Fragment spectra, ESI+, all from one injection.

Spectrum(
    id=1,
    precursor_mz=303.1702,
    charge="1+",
    peaks=[(106.0652, 3, "C7H8N+"), (108.0808, 4, "C7H10N+"), (120.0807, 6, "C8H10N+"), (121.0883, 4), (124.0758, 19, "C7H10NO+"), (138.0914, 4, "C8H12NO+"), (148.0753, 5, "C9H10NO+"), (166.0866, 11, "C9H12NO2+"), (180.1018, 40, "C10H14NO2+"), (213.1020, 6, "C13H13N2O+"), (214.1087, 5), (215.1176, 9, "C13H15N2O+"), (215.1537, 6, "C14H19N2+"), (226.1223, 4, "C15H16NO+"), (227.1184, 3, "C14H15N2O+"), (228.1259, 8, "C14H16N2O+•"), (229.1333, 7, "C14H17N2O+"), (230.1403, 6), (243.1491, 76, "C15H19N2O+"), (244.1519, 11), (257.1282, 6, "C15H17N2O2+"), (303.1693, 100, "C17H23N2O3+ (precursor)")]
)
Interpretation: Ion formula C17H23N2O3+; adduct and structure open. (p = 0.96). Retention time: 5.6 min.

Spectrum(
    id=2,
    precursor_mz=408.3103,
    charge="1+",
    peaks=[(81.0698, 10, "C6H9+"), (93.0698, 7, "C7H9+"), (95.0854, 9, "C7H11+"), (105.0699, 10, "C8H9+"), (107.0854, 10, "C8H11+"), (119.0856, 10, "C9H11+"), (131.0856, 5, "C10H11+"), (133.1012, 9, "C10H13+"), (145.1012, 9, "C11H13+"), (147.1167, 5, "C11H15+"), (157.1012, 4, "C12H13+"), (159.1170, 10, "C12H15+"), (171.1172, 4, "C13H15+"), (185.1324, 4, "C14H17+"), (199.1476, 6, "C15H19+"), (213.1636, 7, "C16H21+"), (337.2530, 4, "C24H33O+"), (355.2627, 100, "C24H35O2+"), (373.2731, 43, "C24H37O3+")]
)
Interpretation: Ion formula C24H42NO4+; adduct and structure open. (p = 1.00). Retention time: 5.6 min.

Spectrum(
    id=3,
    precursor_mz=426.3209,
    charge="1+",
    peaks=[(67.0542, 5, "C5H7+"), (81.0697, 10, "C6H9+"), (93.0698, 8, "C7H9+"), (95.0854, 9, "C7H11+"), (105.0698, 9, "C8H9+"), (107.0857, 13, "C8H11+"), (109.1011, 5, "C8H13+"), (119.0856, 10, "C9H11+"), (121.1012, 5, "C9H13+"), (131.0858, 5, "C10H11+"), (133.1013, 7, "C10H13+"), (143.0856, 4, "C11H11+"), (145.1012, 12, "C11H13+"), (147.1168, 7, "C11H15+"), (157.1011, 5, "C12H13+"), (159.1170, 12, "C12H15+"), (161.1325, 5, "C12H17+"), (171.1166, 5, "C13H15+"), (173.1323, 6, "C13H17+"), (185.1329, 7, "C14H17+"), (199.1477, 7, "C15H19+"), (213.1635, 9, "C16H21+"), (227.1788, 6, "C17H23+"), (245.1537, 5), (337.2518, 9, "C24H33O+"), (355.2625, 100, "C24H35O2+"), (373.2732, 45, "C24H37O3+")]
)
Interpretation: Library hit: cholic acid; C24H40O5; [M+NH4]+; CC(CCC(=O)O)C1CCC2C3C(O)CC4CC(O)CCC4(C)C3CC(O)C12C. Regioisomers cannot be ruled out by MS2. Retention time: 5.6 min.

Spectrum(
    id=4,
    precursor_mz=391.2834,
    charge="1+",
    peaks=[(55.0545, 11, "C4H7+"), (67.0542, 12, "C5H7+"), (79.0541, 12, "C6H7+"), (81.0698, 23, "C6H9+"), (91.0644, 7), (93.0698, 18, "C7H9+"), (95.0856, 17, "C7H11+"), (101.0599, 6, "C5H9O2+"), (105.0697, 18, "C8H9+"), (107.0855, 20, "C8H11+"), (109.1010, 7, "C8H13+"), (119.0855, 14, "C9H11+"), (121.1012, 6, "C9H13+"), (131.0857, 9, "C10H11+"), (133.1012, 13, "C10H13+"), (135.1165, 7, "C10H15+"), (143.0861, 7, "C11H11+"), (145.1012, 15, "C11H13+"), (147.1166, 9, "C11H15+"), (149.0232, 7), (157.1013, 10, "C12H13+"), (159.1170, 17, "C12H15+"), (161.1325, 8, "C12H17+"), (171.1171, 8, "C13H15+"), (173.1324, 7, "C13H17+"), (183.1170, 6, "C14H15+"), (185.1327, 7, "C14H17+"), (187.1481, 7, "C14H19+"), (199.1481, 8, "C15H19+"), (211.1479, 6), (213.1636, 10, "C16H21+"), (227.1791, 6, "C17H23+"), (239.1788, 5), (337.2533, 9, "C24H33O+"), (355.2627, 100, "C24H35O2+"), (373.2732, 22, "C24H37O3+")]
)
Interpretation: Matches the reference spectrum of cholic acid. Formula C24H40O5, ion [M+H-H2O]+, structure CC(CCC(=O)O)C1CCC2C3C(O)CC4CC(O)CCC4(C)C3CC(O)C12C. Retention time: 5.6 min.

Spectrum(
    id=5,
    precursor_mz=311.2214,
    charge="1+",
    peaks=[(55.0182, 13, "C3H3O+"), (55.0545, 32, "C4H7+"), (57.0701, 11, "C4H9+"), (67.0544, 46, "C5H7+"), (69.0699, 27, "C5H9+"), (71.0492, 13, "C4H7O+"), (79.0541, 34, "C6H7+"), (81.0698, 61, "C6H9+"), (83.0491, 11, "C5H7O+"), (83.0854, 16, "C6H11+"), (91.0541, 26, "C7H7+"), (93.0698, 36, "C7H9+"), (95.0491, 12, "C6H7O+"), (95.0853, 65, "C7H11+"), (97.0645, 13, "C6H9O+"), (97.1013, 16, "C7H13+"), (99.0802, 11, "C6H11O+"), (105.0699, 18, "C8H9+"), (107.0856, 33, "C8H11+"), (109.1011, 31, "C8H13+"), (117.0695, 12, "C9H9+"), (119.0856, 18, "C9H11+"), (121.1008, 22, "C9H13+"), (123.0803, 13, "C8H11O+"), (123.1167, 11, "C9H15+"), (125.0962, 12, "C8H13O+"), (131.0857, 19, "C10H11+"), (133.1012, 17, "C10H13+"), (135.1168, 11, "C10H15+"), (139.1115, 15, "C9H15O+"), (145.1008, 14, "C11H13+"), (153.0911, 11, "C9H13O2+"), (167.1069, 12, "C10H15O2+"), (257.1905, 14, "C18H25O+"), (275.2007, 64, "C18H27O2+"), (293.2107, 100, "C18H29O3+")]
)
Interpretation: Ion formula C18H31O4+; adduct and structure open. (p = 1.00). Retention time: 5.6 min.

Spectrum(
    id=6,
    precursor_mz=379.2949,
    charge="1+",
    peaks=[(55.0545, 6, "C4H7+"), (67.0543, 25, "C5H7+"), (69.0699, 9, "C5H9+"), (72.0807, 48, "C4H10N+"), (79.0542, 7, "C6H7+"), (81.0698, 26, "C6H9+"), (95.0855, 5, "C7H11+"), (105.0698, 7, "C8H9+"), (109.1012, 5, "C8H13+"), (117.0697, 5, "C9H9+"), (119.0851, 6, "C9H11+"), (129.0699, 7, "C10H9+"), (131.0853, 5, "C10H11+"), (133.0647, 4, "C9H9O+"), (135.0805, 6, "C9H11O+"), (143.0858, 5, "C11H11+"), (147.0803, 16, "C10H11O+"), (151.0757, 6, "C9H11O2+"), (161.0958, 5, "C11H13O+"), (163.0750, 10, "C10H11O2+"), (171.1168, 4, "C13H15+"), (175.0752, 7, "C11H11O2+"), (175.1116, 6, "C12H15O+"), (227.1795, 6), (245.1895, 6, "C17H25O+"), (273.1845, 6), (290.2111, 5, "C18H28NO2+"), (344.2581, 24, "C22H34NO2+"), (361.2843, 100, "C22H37N2O2+"), (379.2952, 44, "C22H39N2O3+ (precursor)")]
)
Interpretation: Likely formula C22H38N2O3 ([M+H]+, ion C22H39N2O3+). (p = 0.74). Retention time: 5.6 min.

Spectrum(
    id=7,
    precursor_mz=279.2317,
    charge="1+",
    peaks=[(55.0544, 15, "C4H7+"), (57.0700, 8, "C4H9+"), (67.0542, 90, "C5H7+"), (69.0698, 15, "C5H9+"), (71.0855, 7, "C5H11+"), (79.0540, 16, "C6H7+"), (81.0698, 100, "C6H9+"), (83.0492, 5, "C5H7O+"), (83.0853, 8, "C6H11+"), (85.1010, 10, "C6H13+"), (91.0604, 6), (93.0699, 18, "C7H9+"), (95.0854, 80, "C7H11+"), (97.1011, 6, "C7H13+"), (99.0803, 8, "C6H11O+"), (105.0698, 9, "C8H9+"), (107.0854, 16, "C8H11+"), (109.1012, 32, "C8H13+"), (113.0958, 12, "C7H13O+"), (121.1010, 13, "C9H13+"), (123.1166, 13, "C9H15+"), (124.0868, 8), (131.0857, 6, "C10H11+"), (133.1011, 11, "C10H13+"), (135.1165, 9, "C10H15+"), (137.1321, 13, "C10H17+"), (145.1011, 5, "C11H13+"), (147.1167, 6, "C11H15+"), (149.0231, 19), (149.1327, 8, "C11H17+"), (161.1321, 5, "C12H17+"), (163.1476, 5, "C12H19+"), (173.1318, 6), (219.0552, 6), (261.2209, 10, "C18H29O+"), (279.2315, 88, "C18H31O2+ (precursor)")]
)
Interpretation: Ion formula C18H31O2+; adduct and structure open. (p = 1.00). Retention time: 5.6 min.

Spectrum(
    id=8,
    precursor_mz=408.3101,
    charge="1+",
    peaks=[(55.0545, 5, "C4H7+"), (67.0543, 5, "C5H7+"), (81.0698, 12, "C6H9+"), (93.0699, 8, "C7H9+"), (95.0854, 10, "C7H11+"), (105.0698, 11, "C8H9+"), (107.0854, 11, "C8H11+"), (109.1010, 5, "C8H13+"), (119.0855, 12, "C9H11+"), (121.1011, 6, "C9H13+"), (131.0853, 5, "C10H11+"), (133.1012, 9, "C10H13+"), (145.1011, 11, "C11H13+"), (147.1165, 6, "C11H15+"), (157.1011, 5, "C12H13+"), (159.1167, 12, "C12H15+"), (171.1169, 5, "C13H15+"), (185.1324, 5, "C14H17+"), (199.1485, 5, "C15H19+"), (213.1638, 8, "C16H21+"), (227.1786, 5), (241.1941, 5), (313.2174, 4), (337.2525, 5, "C24H33O+"), (355.2626, 100, "C24H35O2+"), (373.2731, 46, "C24H37O3+")]
)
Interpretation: Ion formula C24H42NO4+; adduct and structure open. (p = 1.00). Retention time: 5.6 min.

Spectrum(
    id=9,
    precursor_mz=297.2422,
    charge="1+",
    peaks=[(55.0544, 31, "C4H7+"), (57.0699, 11, "C4H9+"), (67.0542, 69, "C5H7+"), (69.0699, 33, "C5H9+"), (71.0489, 7, "C4H7O+"), (71.0854, 9, "C5H11+"), (79.0542, 23, "C6H7+"), (81.0698, 100, "C6H9+"), (83.0492, 6, "C5H7O+"), (83.0854, 11, "C6H11+"), (84.0806, 9), (85.0647, 6, "C5H9O+"), (85.1012, 14, "C6H13+"), (91.0541, 12, "C7H7+"), (93.0698, 33, "C7H9+"), (95.0854, 71, "C7H11+"), (97.0648, 10, "C6H9O+"), (97.1013, 18, "C7H13+"), (99.0801, 6, "C6H11O+"), (105.0698, 7, "C8H9+"), (107.0854, 19, "C8H11+"), (109.1012, 30, "C8H13+"), (113.0960, 23, "C7H13O+"), (121.1011, 22, "C9H13+"), (123.1166, 23, "C9H15+"), (126.0546, 7), (133.1010, 13, "C10H13+"), (135.1169, 11, "C10H15+"), (137.1323, 10, "C10H17+"), (139.1115, 7, "C9H15O+"), (147.1168, 8, "C11H15+"), (149.1322, 14, "C11H17+"), (243.2108, 10, "C18H27+"), (261.2209, 26, "C18H29O+"), (279.2316, 86, "C18H31O2+"), (297.2421, 11, "C18H33O3+ (precursor)")]
)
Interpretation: Ion formula C18H33O3+; adduct and structure open. (p = 1.00). Retention time: 5.7 min.

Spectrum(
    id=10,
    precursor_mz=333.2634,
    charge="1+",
    peaks=[(55.0545, 22, "C4H7+"), (57.0700, 9, "C4H9+"), (67.0543, 75, "C5H7+"), (69.0698, 34, "C5H9+"), (71.0492, 8, "C4H7O+"), (71.0857, 8, "C5H11+"), (79.0543, 21, "C6H7+"), (81.0698, 100, "C6H9+"), (83.0490, 7, "C5H7O+"), (83.0855, 12, "C6H11+"), (91.0653, 8), (93.0697, 28, "C7H9+"), (95.0855, 74, "C7H11+"), (97.0648, 8, "C6H9O+"), (97.1010, 14, "C7H13+"), (105.0698, 13, "C8H9+"), (107.0855, 22, "C8H11+"), (109.1012, 30, "C8H13+"), (119.0855, 11, "C9H11+"), (121.1011, 31, "C9H13+"), (122.1046, 7), (123.1168, 18, "C9H15+"), (131.0853, 7, "C10H11+"), (133.1008, 12, "C10H13+"), (135.1170, 16, "C10H15+"), (137.1326, 9, "C10H17+"), (139.1117, 11, "C9H15O+"), (147.1175, 7, "C11H15+"), (149.0974, 9), (149.1324, 10, "C11H17+"), (161.1324, 8, "C12H17+"), (203.1272, 14, "C10H19O4+"), (259.1897, 14, "C14H27O4+"), (261.2213, 20, "C18H29O+"), (279.2320, 74, "C18H31O2+"), (297.2428, 12, "C18H33O3+")]
)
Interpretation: Likely formula C18H36O5 ([M+H]+, ion C18H37O5+). (p = 0.97). Retention time: 5.7 min.
Ranked candidates for C18H36O5 [M+H]+: CCCCCC(O)C(O)CC(O)CCCCCCCCC(=O)O (in silico) (5%) | 9,10,13-trihydroxystearic acid, CCCCCC(O)CCC(O)C(O)CCCCCCCC(=O)O (4%) | 9,12,13-trihydroxyoctadecanoic acid, CCCCCC(O)C(O)CCC(O)CCCCCCCC(=O)O (in silico) (3%) | not listed (88%)

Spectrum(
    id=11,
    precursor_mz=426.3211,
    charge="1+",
    peaks=[(55.0545, 8, "C4H7+"), (67.0543, 6, "C5H7+"), (69.0699, 5, "C5H9+"), (79.0541, 5, "C6H7+"), (81.0699, 14, "C6H9+"), (91.0543, 4, "C7H7+"), (93.0698, 9, "C7H9+"), (95.0854, 12, "C7H11+"), (101.0600, 4, "C5H9O2+"), (105.0698, 9, "C8H9+"), (107.0854, 10, "C8H11+"), (109.1014, 6, "C8H13+"), (114.0656, 4), (119.0854, 10, "C9H11+"), (121.1015, 6, "C9H13+"), (126.0548, 11), (131.0855, 6, "C10H11+"), (133.1009, 5, "C10H13+"), (137.0598, 7), (138.0637, 4), (143.0855, 5, "C11H11+"), (145.1010, 10, "C11H13+"), (147.1165, 5, "C11H15+"), (159.1167, 13, "C12H15+"), (171.1164, 7, "C13H15+"), (173.1323, 6, "C13H17+"), (185.1333, 4, "C14H17+"), (199.1478, 8, "C15H19+"), (227.1430, 5, "C16H19O+"), (227.1809, 6), (254.2015, 7), (261.1870, 4), (337.2525, 8, "C24H33O+"), (355.2625, 100, "C24H35O2+"), (373.2726, 45, "C24H37O3+"), (423.9237, 4)]
)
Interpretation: [M+NH4]+ of cholic acid (C24H40O5); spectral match. CC(CCC(=O)O)C1CCC2C3C(O)CC4CC(O)CCC4(C)C3CC(O)C12C. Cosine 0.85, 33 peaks. Retention time: 5.7 min.

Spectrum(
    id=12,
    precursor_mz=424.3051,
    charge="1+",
    peaks=[(55.0545, 7, "C4H7+"), (67.0542, 5, "C5H7+"), (79.0539, 6, "C6H7+"), (81.0699, 10, "C6H9+"), (93.0696, 5, "C7H9+"), (95.0854, 7, "C7H11+"), (107.0855, 7, "C8H11+"), (109.0649, 12, "C7H9O+"), (135.0809, 4, "C9H11O+"), (137.0596, 100, "C8H9O2+"), (145.1010, 5, "C11H13+"), (147.0801, 5, "C10H11O+"), (163.0753, 39, "C10H11O2+"), (177.0912, 14, "C11H13O2+"), (317.2444, 7), (327.2327, 8, "C22H31O2+"), (335.2378, 4, "C24H31O+"), (345.2421, 42, "C22H33O3+"), (353.2480, 11, "C24H33O2+"), (363.2522, 35, "C22H35O4+"), (371.2568, 26, "C24H35O3+")]
)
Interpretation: Best ion formula, uncertain: C24H42NO5+. (p = 0.69). Retention time: 5.7 min.

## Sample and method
Species: Mus musculus
Instrument: Q Exactive
Study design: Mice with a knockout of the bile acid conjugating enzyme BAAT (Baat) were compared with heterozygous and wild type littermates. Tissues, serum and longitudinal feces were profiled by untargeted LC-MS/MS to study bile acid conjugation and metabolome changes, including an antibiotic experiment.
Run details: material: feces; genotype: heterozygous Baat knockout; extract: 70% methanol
Dataset: BAAT knockout mouse metabolome
Keywords: Mouse, bile acid, BAAT
MassIVE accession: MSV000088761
